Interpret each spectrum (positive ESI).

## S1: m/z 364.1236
# Major (over 25%)
185.0443 [C8H9O5+ (loss of C6H13NO5)], 167.0340 [C8H7O4+ (loss of C6H15NO6)], 139.0389 [C7H7O3+]
# Moderate (5 to 25%)
203.0529, 85.0290 [C4H5O2+], 56.9655
# Minor (up to 5%)
116.9863, 98.9758, 69.0341 [C4H5O+]
Result: Ion C14H22NO10+, likely [M+NH4]+ of C14H18O10; structure open. Confidence 0.97. Collision energy 27.5.

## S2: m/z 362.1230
# Major (over 25%)
362.1230 [C18H20NO7+ (precursor)], 299.0912 [C17H15O5+ (loss of CH5NO2)], 253.0859 [C16H13O3+ (loss of C2H7NO4)], 239.0701 [C15H11O3+ (loss of C3H9NO4)], 235.0752 [C16H11O2+ (loss of C2H9NO5)], 207.0803 [C15H11O+ (loss of C3H9NO6)]
# Moderate (5 to 25%)
345.0248, 316.1177 [C17H18NO5+ (loss of CH2O2)], 281.0807 [C17H13O4+ (loss of CH7NO3)], 221.0595 [C15H9O2+ (loss of C3H11NO5)], 217.0648 [C16H9O+ (loss of C2H11NO6)], 211.0752 [C14H11O2+ (loss of C4H9NO5)], 183.0804 [C13H11O+ (loss of C5H9NO6)], 179.0852 [C14H11+ (loss of C4H9NO7)]
Result: The ion is C18H20NO7+. Confidence 1.00. Collision energy 27.5.

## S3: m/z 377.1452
# Major (over 25%)
377.1453 [C17H21N4O6+ (precursor)], 243.0877 [C12H11N4O2+ (*n1c2nc(=O)[nH]c(=O)c-2nc2cc(C)c(C)cc21)], 172.0869 [C10H10N3+]
# Moderate (5 to 25%)
216.0768 [C11H10N3O2+ (loss of C6H11NO4)], 198.0661 [C11H8N3O+ (loss of C6H13NO5)], 99.0446 [C5H7O2+], 69.0343 [C4H5O+], 57.0344 [C3H5O+]
# Minor (up to 5%)
359.1351 [C17H19N4O5+ (loss of H2O)], 200.0820 [C11H10N3O+ (loss of C6H11NO5)], 81.0343 [C5H5O+], 71.0498 [C4H7O+], 61.0292 [C2H5O2+]
Result: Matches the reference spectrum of Riboflavin. Formula C17H20N4O6, ion [M+H]+, structure Cc1cc2nc3c(=O)[nH]c(=O)nc-3n(CC(O)C(O)C(O)CO)c2cc1C. Isomers are not excluded. Class: Pteridines and derivatives. Collision energy 27.5.

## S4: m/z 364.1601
# Major (over 25%)
364.1593 [C15H26NO9+ (precursor)], 234.0972 [C9H16NO6+ (loss of C6H10O3)], 220.1178 [C9H18NO5+ (loss of C6H8O4)], 217.0705 [C9H13O6+ (loss of C6H13NO3)], 202.1072 [C9H16NO4+ (loss of C6H10O5)], 184.0968 [C9H14NO3+ (loss of C6H12O6)], 127.0390 [C6H7O3+], 90.0555 [C3H8NO2+], 69.0343 [C4H5O+], 55.0187 [C3H3O+]
# Moderate (5 to 25%)
139.0388 [C7H7O3+], 116.0345 [C4H6NO3+], 109.0287 [C6H5O2+], 72.0450 [C3H6NO+]
Result: The ion is C15H26NO9+. Confidence 1.00. Collision energy 27.5.

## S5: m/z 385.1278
# Major (over 25%)
385.1279 [C21H21O7+ (precursor)], 307.0962 [C19H15O4+ (loss of C2H6O3)]
# Moderate (5 to 25%)
323.0907 [C19H15O5+ (loss of C2H6O2)], 265.0857 [C17H13O3+ (loss of C4H8O4)], 247.0755 [C17H11O2+ (loss of C4H10O5)], 235.0751 [C16H11O2+ (loss of C5H10O5)]
# Minor (up to 5%)
325.1072 [C19H17O5+ (loss of C2H4O2)], 279.1015 [C18H15O3+ (loss of C3H6O4)], 263.0709 [C17H11O3+ (loss of C4H10O4)], 251.0699 [C16H11O3+ (loss of C5H10O4)], 237.0916 [C16H13O2+ (loss of C5H8O5)], 236.0835 [C16H12O2+•], 207.0805 [C15H11O+ (loss of C6H10O6)], 165.0695 [C13H9+]
Result: The ion is C21H21O7+. Confidence 0.99. Collision energy 27.5.

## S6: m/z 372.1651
# Major (over 25%)
372.1663 [C17H26NO8+ (precursor)], 210.1124 [C11H16NO3+ (loss of C6H10O5)], 192.1019 [C11H14NO2+ (loss of C6H12O6)], 150.0914 [C9H12NO+], 149.0598 [C9H9O2+], 133.0647 [C9H9O+], 107.0494 [C7H7O+], 97.0288 [C5H5O2+], 85.0290 [C4H5O2+], 69.0343 [C4H5O+]
# Moderate (5 to 25%)
167.0703 [C9H11O3+], 162.0914 [C10H12NO+], 121.0648 [C8H9O+], 105.0701 [C8H9+]
Result: The ion is C17H26NO8+. Confidence 0.99. Collision energy 27.5.

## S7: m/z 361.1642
# Major (over 25%)
285.1115 [C17H17O4+ (loss of C3H8O2)], 189.0909 [C12H13O2+ (loss of C8H12O4)], 181.0859 [C10H13O3+ (loss of C10H12O3)], 167.0704 [C9H11O3+ (loss of C11H14O3)], 161.0597 [C10H9O2+], 129.0699 [C10H9+], 107.0494 [C7H7O+], 91.0547 [C7H7+]
# Moderate (5 to 25%)
225.0907 [C15H13O2+ (loss of C5H12O4)], 207.1002, 163.0751 [C10H11O2+ (loss of C10H14O4)], 157.0647 [C11H9O+], 137.0596 [C8H9O2+], 121.0650 [C8H9O+]
Result: The ion is C20H25O6+. Confidence 1.00. Collision energy 27.5.

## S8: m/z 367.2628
# Major (over 25%)
157.1013 [C12H13+], 145.1012 [C11H13+], 133.1012 [C10H13+], 131.0855 [C10H11+], 121.1014 [C9H13+], 119.0857 [C9H11+], 109.1015 [C8H13+], 107.0858 [C8H11+], 105.0702 [C8H9+], 95.0859 [C7H11+], 93.0703 [C7H9+], 91.0547 [C7H7+], 81.0705 [C6H9+], 67.0550 [C5H7+]
Result: The ion is C25H35O2+. Likely class: Prenol lipids. Confidence 0.99. Collision energy 27.5.
Possible structures (probability): CC(C=O)=CC=CC=C(C)C=CC=C(C)C=CC1C(C)=CC(O)CC1(C)C as [M+H]+: 0.19 | CC(C=O)=CC=CC=C(C)C=CC=C(C)C=CC1(O)C(C)(C)CCCC1(C)O as [M+H-H2O]+: 0.08 | other: 0.73

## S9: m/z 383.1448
# Major (over 25%)
365.1342 [C17H21N2O7+ (loss of H2O)], 263.1025 [C13H15N2O4+ (loss of C4H8O4)], 245.0919 [C13H13N2O3+ (loss of C4H10O5)], 221.0918 [C11H13N2O3+ (loss of C6H10O5)], 217.0970 [C12H13N2O2+ (loss of C5H10O6)], 203.0814 [C11H11N2O2+ (loss of C6H12O6)], 175.0866 [C10H11N2O+], 158.0600 [C10H8NO+], 157.0760 [C10H9N2+], 144.0807 [C10H10N+], 130.0652 [C9H8N+], 85.0290 [C4H5O2+]
# Moderate (5 to 25%)
383.1440 [C17H23N2O8+ (precursor)], 145.0761 [C9H9N2+]
Result: Ion C17H23N2O8+, likely [M+H]+ of C17H22N2O8; structure open. Confidence 0.99. Collision energy 27.5.

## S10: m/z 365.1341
# Major (over 25%)
365.1342 [C17H21N2O7+ (precursor)], 323.1235 [C15H19N2O6+ (loss of C2H2O)], 305.1129 [C15H17N2O5+ (loss of C2H4O2)], 263.1024 [C13H15N2O4+ (loss of C4H6O3)], 245.0922 [C13H13N2O3+ (loss of C4H8O4)]
# Moderate (5 to 25%)
333.1075 [C16H17N2O6+ (loss of CH4O)], 287.1024 [C15H15N2O4+ (loss of C2H6O3)], 259.1078 [C14H15N2O3+ (loss of C3H6O4)], 241.0971 [C14H13N2O2+ (loss of C3H8O5)], 227.0817 [C13H11N2O2+ (loss of C4H10O5)], 217.0977 [C12H13N2O2+ (loss of C5H8O5)], 203.0818 [C11H11N2O2+ (loss of C6H10O5)], 199.0871 [C12H11N2O+ (loss of C5H10O6)], 176.0704 [C10H10NO2+ (loss of C7H11NO5)]
Result: Ion C17H21N2O7+, likely [M+H]+ of C17H20N2O7; structure open. Confidence 0.87. Collision energy 27.5.

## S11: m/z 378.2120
# Major (over 25%)
199.1327 [C11H19O3+ (loss of C6H13NO5)], 181.1222 [C11H17O2+ (loss of C6H15NO6)], 111.0443 [C6H7O2+]
# Moderate (5 to 25%)
163.1119 [C11H15O+], 145.1009 [C11H13+], 135.1170 [C10H15+], 135.0806 [C9H11O+], 125.0601 [C7H9O2+], 107.0858 [C8H11+], 95.0862 [C7H11+], 93.0704 [C7H9+], 55.0549 [C4H7+]
# Minor (up to 5%)
153.1275 [C10H17O+], 57.0707 [C4H9+]
Result: Ion C17H32NO8+, likely [M+NH4]+ of C17H28O8; structure open. Confidence 0.98. Collision energy 27.5.

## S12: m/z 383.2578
# Major (over 25%)
383.2570 [C25H35O3+ (precursor)], 221.1534 [C14H21O2+ (loss of C11H14O)], 165.0911 [C10H13O2+], 157.1012 [C12H13+], 151.0752 [C9H11O2+], 145.1010 [C11H13+], 121.1015 [C9H13+], 119.0858 [C9H11+], 105.0703 [C8H9+], 95.0860 [C7H11+], 93.0704 [C7H9+], 91.0548 [C7H7+], 81.0705 [C6H9+], 67.0550 [C5H7+]
Result: Ion C25H35O3+, likely [M+H]+ of C25H34O3; structure open. Confidence 0.74. Collision energy 27.5.
Possible structures for C25H34O3 [M+H]+ (probability): 5,6-epoxy-3-hydroxy-5,6-dihydro-12'-apo-beta-caroten-12'-al, CC(C=O)=CC=CC=C(C)C=CC=C(C)C=CC12OC1(C)CC(O)CC2(C)C: 0.25 | CC(C=O)=CC=CC=C(C)C=CC=C(C)C=C=C1C(C)(C)CC(O)CC1(C)O: 0.04 | CC(C=CC=C(C)C=CC1=C(C)C(=O)C(O)CC1(C)C)=CC=CC=C(C)CO (in silico): 0.03 | other: 0.68

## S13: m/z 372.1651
# Major (over 25%)
372.1663 [C17H26NO8+ (precursor)], 210.1124 [C11H16NO3+ (loss of C6H10O5)], 192.1019 [C11H14NO2+ (loss of C6H12O6)], 150.0914 [C9H12NO+], 149.0598 [C9H9O2+], 133.0647 [C9H9O+], 107.0494 [C7H7O+], 97.0288 [C5H5O2+], 85.0290 [C4H5O2+], 69.0343 [C4H5O+]
# Moderate (5 to 25%)
167.0703 [C9H11O3+], 162.0914 [C10H12NO+], 121.0648 [C8H9O+], 105.0701 [C8H9+]
Result: The ion is C17H26NO8+. Confidence 0.99. Collision energy 27.5.

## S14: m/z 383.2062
# Major (over 25%)
221.1536 [C14H21O2+ (loss of C6H10O5)], 203.1431 [C14H19O+ (loss of C6H12O6)], 175.1480 [C13H19+], 161.1326 [C12H17+], 147.0804 [C10H11O+], 133.1012 [C10H13+], 119.0857 [C9H11+], 105.0700 [C8H9+], 93.0705 [C7H9+], 85.0290 [C4H5O2+], 83.0499 [C5H7O+], 81.0705 [C6H9+], 69.0343 [C4H5O+], 55.0550 [C4H7+]
Result: Ion C20H31O7+, likely [M+H]+ of C20H30O7; structure open. Confidence 0.92. Collision energy 27.5.
Possible structures for C20H30O7 [M+H]+ (probability): CC1(C)CC2C3=CC(=O)CC3(C)C(OC3OC(CO)C(O)C(O)C3O)C2C1: 0.26 | C=C(C)C1C=C2C(=CC(OC3OC(CO)C(O)C(O)C3O)C(O)C2C)CC1: 0.14 | other: 0.60

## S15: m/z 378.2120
# Major (over 25%)
199.1328 [C11H19O3+ (loss of C6H13NO5)], 181.1222 [C11H17O2+ (loss of C6H15NO6)], 111.0443 [C6H7O2+]
# Moderate (5 to 25%)
163.1117 [C11H15O+], 145.1010 [C11H13+], 135.1167 [C10H15+], 135.0803 [C9H11O+], 125.0598 [C7H9O2+], 107.0858 [C8H11+], 95.0859 [C7H11+], 57.0707 [C4H9+], 55.0550 [C4H7+]
# Minor (up to 5%)
93.0704 [C7H9+]
Result: Ion C17H32NO8+, likely [M+NH4]+ of C17H28O8; structure open. Confidence 0.98. Collision energy 27.5.

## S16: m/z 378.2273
# Major (over 25%)
287.1640 [C18H23O3+ (loss of C3H9NO2)], 277.1072 [C15H17O5+ (loss of C6H15N)], 259.1696 [C17H23O2+ (loss of C4H9NO3)], 235.0961 [C13H15O4+ (loss of C8H17NO)], 203.0703 [C12H11O3+ (loss of C9H21NO2)], 195.0652 [C10H11O4+ (loss of C11H21NO)], 175.0753 [C11H11O2+], 163.0391 [C9H7O3+], 135.0441 [C8H7O2+]
# Moderate (5 to 25%)
301.1798 [C19H25O3+ (loss of C2H7NO2)], 189.0906 [C12H13O2+ (loss of C9H19NO3)], 161.0596 [C10H9O2+], 107.0496 [C7H7O+], 69.0706 [C5H9+]
Result: Ion C21H32NO5+, likely [M+NH4]+ of C21H28O5; structure open. Confidence 0.98. Collision energy 27.5.

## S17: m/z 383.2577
# Major (over 25%)
383.2579 [C25H35O3+ (precursor)], 221.1534 [C14H21O2+ (loss of C11H14O)], 165.0911 [C10H13O2+], 157.1011 [C12H13+], 151.0753 [C9H11O2+], 145.1011 [C11H13+], 121.1013 [C9H13+], 119.0857 [C9H11+], 107.0858 [C8H11+], 105.0702 [C8H9+], 95.0860 [C7H11+], 93.0703 [C7H9+], 91.0547 [C7H7+], 67.0550 [C5H7+]
Result: Ion C25H35O3+, likely [M+H]+ of C25H34O3; structure open. Likely class: Prenol lipids. Confidence 0.74. Collision energy 27.5.
Possible structures for C25H34O3 [M+H]+ (probability): 5,6-epoxy-3-hydroxy-5,6-dihydro-12'-apo-beta-caroten-12'-al, CC(C=O)=CC=CC=C(C)C=CC=C(C)C=CC12OC1(C)CC(O)CC2(C)C: 0.25 | CC(C=O)=CC=CC=C(C)C=CC=C(C)C=C=C1C(C)(C)CC(O)CC1(C)O: 0.04 | CC(C=CC=C(C)C=CC1=C(C)C(=O)C(O)CC1(C)C)=CC=CC=C(C)CO (in silico): 0.03 | other: 0.68

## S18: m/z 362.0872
# Major (over 25%)
327.0497 [C17H11O7+ (loss of H2O + NH3)], 299.0548 [C16H11O6+ (loss of CH5NO2)], 243.0653 [C14H11O4+ (loss of C3H5NO4)], 163.0389 [C9H7O3+ (loss of C8H9NO5)], 153.0182 [C7H5O4+]
# Moderate (5 to 25%)
345.0602 [C17H13O8+ (loss of NH3)], 345.0232, 344.0804, 319.0439, 289.0699 [C15H13O6+ (loss of C2H3NO2)], 208.0605 [C10H10NO4+ (loss of C7H6O4)], 182.0812 [C9H12NO3+ (loss of C8H4O5)], 180.0654 [C9H10NO3+ (loss of C8H6O5)], 147.0440 [C9H7O2+]
Result: Tentative composition C17H16NO8+. Confidence 0.79. Collision energy 27.5.

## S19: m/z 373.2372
# Major (over 25%)
373.2368 [C23H33O4+ (precursor)], 355.2265 [C23H31O3+ (loss of H2O)], 337.2159 [C23H29O2+ (loss of 2 H2O)], 159.1167 [C12H15+], 153.0546 [C8H9O3+], 125.0598 [C7H9O2+], 121.1013 [C9H13+], 119.0859 [C9H11+], 107.0859 [C8H11+], 105.0703 [C8H9+], 93.0704 [C7H9+], 91.0546 [C7H7+], 81.0705 [C6H9+], 79.0549 [C6H7+]
Result: Ion C23H33O4+, likely [M+H]+ of C23H32O4; structure open. Confidence 0.82. Collision energy 27.5.

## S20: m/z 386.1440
# Major (over 25%)
386.1445 [C17H24NO9+ (precursor)], 224.0916 [C11H14NO4+ (loss of C6H10O5)], 206.0811 [C11H12NO3+ (loss of C6H12O6)], 188.0704 [C11H10NO2+ (loss of C6H14O7)], 162.0913 [C10H12NO+], 160.0757 [C10H10NO+], 149.0835 [C9H11NO+•], 147.0440 [C9H7O2+], 145.0647 [C10H9O+], 135.0440 [C8H7O2+], 119.0493 [C8H7O+], 107.0495 [C7H7O+], 85.0291 [C4H5O2+], 60.0452 [C2H6NO+]
Result: The ion is C17H24NO9+. Confidence 0.97. Collision energy 27.5.

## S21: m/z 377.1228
# Major (over 25%)
147.0439 [C9H7O2+], 119.0493 [C8H7O+], 111.0443 [C6H7O2+]
# Moderate (5 to 25%)
153.0545 [C8H9O3+], 91.0547 [C7H7+], 83.0497 [C5H7O+]
Result: The ion is C19H21O8+. Likely class: Cinnamic acids and derivatives. Confidence 1.00. Collision energy 27.5.

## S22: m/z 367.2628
# Major (over 25%)
157.1013 [C12H13+], 145.1011 [C11H13+], 133.1012 [C10H13+], 131.0856 [C10H11+], 121.1014 [C9H13+], 119.0857 [C9H11+], 109.1015 [C8H13+], 107.0859 [C8H11+], 105.0702 [C8H9+], 95.0860 [C7H11+], 93.0704 [C7H9+], 91.0547 [C7H7+], 81.0705 [C6H9+], 67.0550 [C5H7+]
Result: The ion is C25H35O2+. Likely class: Prenol lipids. Confidence 0.99. Collision energy 27.5.
Possible structures (probability): CC(C=O)=CC=CC=C(C)C=CC=C(C)C=CC1C(C)=CC(O)CC1(C)C as [M+H]+: 0.19 | CC(C=O)=CC=CC=C(C)C=CC=C(C)C=CC1(O)C(C)(C)CCCC1(C)O as [M+H-H2O]+: 0.08 | other: 0.73

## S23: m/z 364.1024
# Major (over 25%)
180.0654 [C9H10NO3+ (loss of C8H8O5)], 154.0498 [C7H8NO3+], 139.0389 [C7H7O3+]
# Moderate (5 to 25%)
364.1023 [C17H18NO8+ (precursor)], 346.0923 [C17H16NO7+ (loss of H2O)], 208.0604 [C10H10NO4+ (loss of C7H8O4)], 196.0606 [C9H10NO4+ (loss of C8H8O4)], 179.0341 [C9H7O4+ (loss of C8H11NO4)], 178.0501 [C9H8NO3+ (loss of C8H10O5)], 166.0498 [C8H8NO3+ (loss of C9H10O5)], 163.0390 [C9H7O3+], 155.0337 [C7H7O4+], 151.0389 [C8H7O3+], 149.0235 [C8H5O3+]
Result: The ion is C17H18NO8+. Confidence 1.00. Collision energy 27.5.

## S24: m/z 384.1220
# Major (over 25%)
238.0531 [C11H12NO3S+ (loss of C5H10N2O3)]
# Moderate (5 to 25%)
367.0936, 366.1115 [C16H20N3O5S+ (loss of H2O)], 240.0688 [C11H14NO3S+ (loss of C5H8N2O3)], 210.0582 [C10H12NO2S+ (loss of C6H10N2O4)]
# Minor (up to 5%)
208.0967 [C11H14NO3+ (loss of C5H8N2O3S)], 164.0528 [C9H10NS+]
Result: Ion C16H22N3O6S+, likely [M+H]+ of C16H21N3O6S; structure open. Likely class: Carboxylic acids and derivatives. Confidence 0.96. Collision energy 27.5.

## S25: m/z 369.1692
# Major (over 25%)
271.0961 [C16H15O4+ (loss of C6H10O)], 247.0962 [C14H15O4+ (loss of C8H10O)], 117.0701 [C9H9+], 91.0547 [C7H7+]
# Moderate (5 to 25%)
369.1690 [C22H25O5+ (precursor)], 253.0862 [C16H13O3+ (loss of C6H12O2)], 229.0857 [C14H13O3+ (loss of C8H12O2)], 219.1011 [C13H15O3+ (loss of C9H10O2)], 203.1066 [C13H15O2+ (loss of C9H10O3)], 169.0494 [C8H9O4+], 167.0338 [C8H7O4+], 139.0389 [C7H7O3+], 115.0544 [C9H7+], 105.0702 [C8H9+]
Result: The ion is C22H25O5+. Confidence 0.99. Collision energy 27.5.

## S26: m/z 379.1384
# Major (over 25%)
111.0444 [C6H7O2+], 107.0495 [C7H7O+], 83.0498 [C5H7O+]
# Moderate (5 to 25%)
153.0546 [C8H9O3+], 55.0551 [C4H7+]
Result: The ion is C19H23O8+. Confidence 1.00. Collision energy 27.5.
Possible structures for C19H24O9 [M+H-H2O]+ (probability): CC(=O)OC1C(O)OC(C)C(OC(=O)CCc2ccc(O)cc2)C1OC(C)=O (in silico): 0.12 | other: 0.88

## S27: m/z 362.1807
# Major (over 25%)
165.0910 [C10H13O2+ (loss of C6H15NO6)]
# Moderate (5 to 25%)
85.0290 [C4H5O2+]
# Minor (up to 5%)
165.0555 [C9H9O3+ (loss of C7H19NO5)], 147.0805 [C10H11O+], 137.0956 [C9H13O+], 123.0442 [C7H7O2+]
Result: Ion C16H28NO8+, likely [M+NH4]+ of C16H24O8; structure open. Confidence 0.98. Collision energy 27.5.
Possible structures for C16H24O8 [M+NH4]+ (probability): CC(C)c1cc(O)c(CO)cc1OC1OC(CO)C(O)C(O)C1O (in silico): 0.14 | other: 0.86

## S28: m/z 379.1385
# Major (over 25%)
111.0443 [C6H7O2+], 107.0495 [C7H7O+], 83.0497 [C5H7O+]
# Moderate (5 to 25%)
153.0545, 55.0551 [C4H7+]
Result: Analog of 7-[3,4-dihydroxy-5-(hydroxymethyl)oxolan-2-yl]oxy-2-(4-hydroxyphenyl)-3,4-dihydro-2H-chromene-3,5-diol (OCC1OC(Oc2cc(O)c3c(c2)OC(c2ccc(O)cc2)C(O)C3)C(O)C1O); mass difference -27.9949, -CO. So [M+H]+ of C19H22O8. Treat the relationship as a lead only. Collision energy 27.5.

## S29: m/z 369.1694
# Major (over 25%)
369.1692 [C22H25O5+ (precursor)], 351.1587 [C22H23O4+ (loss of H2O)], 333.1480 [C22H21O3+ (loss of 2 H2O)], 295.1329 [C19H19O3+ (loss of C3H6O2)], 247.0963 [C14H15O4+ (loss of C8H10O)], 117.0701 [C9H9+], 91.0548 [C7H7+]
# Moderate (5 to 25%)
305.1542 [C21H21O2+ (loss of CH2O2 + H2O)], 263.1069 [C18H15O2+ (loss of C4H10O3)], 229.0853 [C14H13O3+ (loss of C8H12O2)], 219.1008 [C13H15O3+ (loss of C9H10O2)], 201.0910 [C13H13O2+ (loss of C9H12O3)], 179.0853 [C14H11+ (loss of C8H14O5)], 115.0544 [C9H7+]
Result: The ion is C22H25O5+. Confidence 0.99. Collision energy 27.5.

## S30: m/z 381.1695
# Major (over 25%)
175.0753 [C11H11O2+], 137.0596 [C8H9O2+]
# Moderate (5 to 25%)
381.1701 [C23H25O5+ (precursor)], 363.1595 [C23H23O4+ (loss of H2O)], 257.1169 [C16H17O3+ (loss of C7H8O2)], 239.1065 [C16H15O2+ (loss of C7H10O3)], 227.1065 [C15H15O2+ (loss of C8H10O3)], 213.0906 [C14H13O2+ (loss of C9H12O3)], 201.0909 [C13H13O2+ (loss of C10H12O3)], 189.0909 [C12H13O2+ (loss of C11H12O3)], 160.0519, 135.0442 [C8H7O2+], 122.0363, 91.0548 [C7H7+]
Result: The ion is C23H25O5+. Confidence 0.99. Collision energy 27.5.

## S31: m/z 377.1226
# Major (over 25%)
147.0439 [C9H7O2+], 119.0493 [C8H7O+], 111.0443 [C6H7O2+]
# Moderate (5 to 25%)
153.0546 [C8H9O3+], 91.0547 [C7H7+], 83.0498 [C5H7O+]
# Minor (up to 5%)
55.0550 [C4H7+]
Result: The ion is C19H21O8+. Likely class: Cinnamic acids and derivatives. Confidence 1.00. Collision energy 27.5.

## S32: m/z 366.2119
# Major (over 25%)
187.1328 [C10H19O3+ (loss of C6H13NO5)], 169.1223 [C10H17O2+ (loss of C6H15NO6)], 151.1117 [C10H15O+], 133.1013 [C10H13+], 85.0654 [C5H9O+], 71.0498 [C4H7O+]
# Moderate (5 to 25%)
123.1168 [C9H15+], 109.1015 [C8H13+], 107.0859 [C8H11+], 105.0701 [C8H9+], 93.0703 [C7H9+], 91.0546 [C7H7+], 81.0706 [C6H9+], 67.0549 [C5H7+]
Result: Ion C16H32NO8+, likely [M+NH4]+ of C16H28O8; structure open. Confidence 0.98. Collision energy 27.5.

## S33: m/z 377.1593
# Major (over 25%)
227.1064 [C15H15O2+ (loss of C5H10O5)], 105.0702 [C8H9+], 91.0547 [C7H7+]
# Moderate (5 to 25%)
281.1165 [C18H17O3+ (loss of C2H8O4)], 257.1171 [C16H17O3+ (loss of C4H8O4)], 239.1064 [C16H15O2+ (loss of C4H10O5)], 179.0704 [C10H11O3+ (loss of C10H14O4)], 161.0598 [C10H9O2+], 133.0647 [C9H9O+], 85.0290 [C4H5O2+]
# Minor (up to 5%)
323.1274 [C20H19O4+ (loss of 3 H2O)], 251.1063 [C17H15O2+ (loss of C3H10O5)], 147.0440 [C9H7O2+], 79.0549 [C6H7+]
Result: Ion C20H25O7+, likely [M+H]+ of C20H24O7; structure open. Likely class: Stilbenes. Confidence 0.99. Collision energy 27.5.

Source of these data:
Organism listed for the study: Morella rubra
Acquired on: Q Exactive
Dataset: Reference metabolome of Morella rubra, several tissues, redundant spectra removed
